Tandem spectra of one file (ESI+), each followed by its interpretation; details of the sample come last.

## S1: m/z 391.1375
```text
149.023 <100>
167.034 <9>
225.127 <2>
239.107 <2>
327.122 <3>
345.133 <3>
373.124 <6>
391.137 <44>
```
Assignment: Not annotated. Eluted at 288 s.

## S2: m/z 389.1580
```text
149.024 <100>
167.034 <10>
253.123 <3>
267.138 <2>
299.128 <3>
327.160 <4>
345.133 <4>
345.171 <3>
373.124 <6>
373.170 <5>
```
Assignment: No annotation. Eluted at 313 s.

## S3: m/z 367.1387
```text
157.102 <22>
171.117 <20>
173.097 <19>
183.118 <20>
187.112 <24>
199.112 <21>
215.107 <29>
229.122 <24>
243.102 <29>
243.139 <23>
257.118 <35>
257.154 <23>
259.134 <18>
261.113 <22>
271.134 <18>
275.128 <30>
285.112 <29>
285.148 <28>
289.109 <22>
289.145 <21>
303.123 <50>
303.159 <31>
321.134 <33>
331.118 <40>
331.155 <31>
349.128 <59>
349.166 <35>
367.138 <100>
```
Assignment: Ion C18H23O8+, likely [M+H]+ of C18H22O8; structure open. Eluted at 293 s.
Peaks: m/z 367.138 C18H23O8+ precursor; m/z 349.128 C18H21O7+ (H2O lost); m/z 331.118 C18H19O6+ (2 H2O lost); m/z 321.134 C17H21O6+ (CH2O2 lost); m/z 303.123 C17H19O5+ (CH2O2 + H2O lost); m/z 285.112 C17H17O4+ (CH6O4 lost); m/z 275.128 C16H19O4+ (C2H4O4 lost); m/z 271.134 C17H19O3+ (CH4O5 lost); m/z 261.113 C15H17O4+ (C3H6O4 lost); m/z 259.134 C16H19O3+ (C2H4O5 lost); m/z 257.118 C16H17O3+ (C2H6O5 lost); m/z 243.139 C16H19O2+ (C2H4O6 lost); m/z 243.102 C15H15O3+ (C3H8O5 lost); m/z 229.122 C15H17O2+ (C3H6O6 lost); m/z 215.107 C14H15O2+ (C4H8O6 lost); m/z 199.112 C14H15O+ (C4H8O7 lost); m/z 187.112 C13H15O+ (C5H8O7 lost); m/z 183.118 C14H15+ (C4H8O8 lost); m/z 173.097 C12H13O+ (C6H10O7 lost); m/z 171.117 C13H15+ (C5H8O8 lost); m/z 157.102 C12H13+

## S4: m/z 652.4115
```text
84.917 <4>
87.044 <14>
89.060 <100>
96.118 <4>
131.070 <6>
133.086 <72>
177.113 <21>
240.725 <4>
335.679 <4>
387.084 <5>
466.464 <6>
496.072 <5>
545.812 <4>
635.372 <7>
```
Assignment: Level 3: C28H58O15 | [M+NH4]+ | HO-PEG14-OH or isomer | OCCOCCOCCOCCOCCOCCOCCOCCOCCOCCOCCOCCOCCOCCO. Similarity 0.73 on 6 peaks. Eluted at 288 s.
Peaks: m/z 177.113 C8H17O4+; m/z 133.086 C6H13O3+; m/z 131.070 C6H11O3+; m/z 89.060 C4H9O2+; m/z 87.044 C4H7O2+

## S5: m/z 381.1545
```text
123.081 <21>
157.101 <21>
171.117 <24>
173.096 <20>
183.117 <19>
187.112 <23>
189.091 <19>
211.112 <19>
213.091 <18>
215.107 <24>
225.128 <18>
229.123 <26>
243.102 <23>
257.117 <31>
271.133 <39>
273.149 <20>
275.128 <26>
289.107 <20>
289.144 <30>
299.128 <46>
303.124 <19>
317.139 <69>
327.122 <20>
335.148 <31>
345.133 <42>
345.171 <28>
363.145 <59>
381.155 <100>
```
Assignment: Ion C19H25O8+, likely [M+H]+ of C19H24O8; structure open. Eluted at 306 s.
Peaks: m/z 381.155 C19H25O8+ precursor; m/z 363.145 C19H23O7+ (H2O lost); m/z 345.133 C19H21O6+ (2 H2O lost); m/z 327.122 C19H19O5+ (3 H2O lost); m/z 317.139 C18H21O5+ (CH2O2 + H2O lost); m/z 303.124 C17H19O5+ (C2H6O3 lost); m/z 299.128 C18H19O4+ (CH6O4 lost); m/z 289.144 C17H21O4+ (C2H4O4 lost); m/z 289.107 C16H17O5+ (C3H8O3 lost); m/z 275.128 C16H19O4+ (C3H6O4 lost); m/z 273.149 C17H21O3+ (C2H4O5 lost); m/z 271.133 C17H19O3+ (C2H6O5 lost); m/z 257.117 C16H17O3+ (C3H8O5 lost); m/z 243.102 C15H15O3+ (C4H10O5 lost); m/z 229.123 C15H17O2+ (C4H8O6 lost); m/z 225.128 C16H17O+ (C3H8O7 lost); m/z 215.107 C14H15O2+ (C5H10O6 lost); m/z 213.091 C14H13O2+ (C5H12O6 lost); m/z 211.112 C15H15O+ (C4H10O7 lost); m/z 189.091 C12H13O2+ (C7H12O6 lost); m/z 187.112 C13H15O+ (C6H10O7 lost); m/z 183.117 C14H15+ (C5H10O8 lost); m/z 173.096 C12H13O+; m/z 171.117 C13H15+; m/z 157.101 C12H13+; m/z 123.081 C8H11O+

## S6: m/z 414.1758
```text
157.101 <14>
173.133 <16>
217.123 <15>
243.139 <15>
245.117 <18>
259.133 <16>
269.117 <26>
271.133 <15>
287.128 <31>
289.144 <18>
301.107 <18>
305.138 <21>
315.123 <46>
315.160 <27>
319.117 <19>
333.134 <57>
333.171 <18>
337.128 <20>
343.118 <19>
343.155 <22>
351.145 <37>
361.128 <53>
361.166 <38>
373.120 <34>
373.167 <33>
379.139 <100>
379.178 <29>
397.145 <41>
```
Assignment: Ion C19H28NO9+, likely [M+NH4]+ of C19H24O9; structure open. Eluted at 299 s.
Peaks: m/z 379.139 C19H23O8+ (H2O + NH3 lost); m/z 361.128 C19H21O7+ (2 H2O + NH3 lost); m/z 351.145 C18H23O7+ (CH5NO2 lost); m/z 343.118 C19H19O6+ (H9NO3 lost); m/z 337.128 C17H21O7+ (C2H7NO2 lost); m/z 333.134 C18H21O6+ (CH7NO3 lost); m/z 319.117 C17H19O6+ (C2H9NO3 lost); m/z 315.123 C18H19O5+ (CH9NO4 lost); m/z 305.138 C17H21O5+ (C2H7NO4 lost); m/z 301.107 C17H17O5+ (C2H11NO4 lost); m/z 289.144 C17H21O4+ (C2H7NO5 lost); m/z 287.128 C17H19O4+ (C2H9NO5 lost); m/z 271.133 C17H19O3+ (C2H9NO6 lost); m/z 269.117 C17H17O3+ (C2H11NO6 lost); m/z 259.133 C16H19O3+ (C3H9NO6 lost); m/z 245.117 C15H17O3+ (C4H11NO6 lost); m/z 243.139 C16H19O2+ (C3H9NO7 lost); m/z 217.123 C14H17O2+ (C5H11NO7 lost); m/z 173.133 C13H17+; m/z 157.101 C12H13+

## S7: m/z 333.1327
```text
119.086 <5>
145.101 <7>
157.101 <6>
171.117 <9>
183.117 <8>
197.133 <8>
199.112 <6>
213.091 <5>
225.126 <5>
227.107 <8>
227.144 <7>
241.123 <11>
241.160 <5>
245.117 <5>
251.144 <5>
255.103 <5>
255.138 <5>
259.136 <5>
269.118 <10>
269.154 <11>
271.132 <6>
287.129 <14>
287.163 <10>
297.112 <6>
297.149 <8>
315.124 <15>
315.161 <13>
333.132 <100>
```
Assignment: The ion is C18H21O6+. May be an in-source fragment. Eluted at 315 s.
Peaks: m/z 333.132 C18H21O6+ precursor; m/z 315.124 C18H19O5+ (H2O lost); m/z 297.112 C18H17O4+ (2 H2O lost); m/z 287.129 C17H19O4+ (CH2O2 lost); m/z 269.118 C17H17O3+ (CH2O2 + H2O lost); m/z 255.138 C17H19O2+ (CH2O4 lost); m/z 245.117 C15H17O3+ (C3H4O3 lost); m/z 241.123 C16H17O2+ (C2H4O4 lost); m/z 227.144 C16H19O+ (C2H2O5 lost); m/z 227.107 C15H15O2+ (C3H6O4 lost); m/z 213.091 C14H13O2+ (C4H8O4 lost); m/z 199.112 C14H15O+ (C4H6O5 lost); m/z 197.133 C15H17+ (C3H4O6 lost); m/z 183.117 C14H15+ (C4H6O6 lost); m/z 171.117 C13H15+ (C5H6O6 lost); m/z 157.101 C12H13+ (C6H8O6 lost); m/z 145.101 C11H13+ (C7H8O6 lost); m/z 119.086 C9H11+

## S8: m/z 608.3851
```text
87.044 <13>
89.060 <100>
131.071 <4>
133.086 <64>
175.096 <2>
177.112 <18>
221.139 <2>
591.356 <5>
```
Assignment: [M+NH4]+ of C26H54O14. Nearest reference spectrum HO-PEG13-OH, OCCOCCOCCOCCOCCOCCOCCOCCOCCOCCOCCOCCOCCO; the fit is partial, so an isomer is as likely. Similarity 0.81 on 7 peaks. Eluted at 279 s.
Peaks: m/z 221.139 C10H21O5+; m/z 177.112 C8H17O4+; m/z 133.086 C6H13O3+; m/z 89.060 C4H9O2+; m/z 87.044 C4H7O2+

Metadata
Source given for the study: environmental samples
Mass spectrometer: Q Exactive
Extract: solid phase extraction (PPL), methanol
Method: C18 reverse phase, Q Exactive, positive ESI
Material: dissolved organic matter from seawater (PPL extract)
Title: Lab ETNP 2017 and 2018
Tags: DOM, marine metabolomes
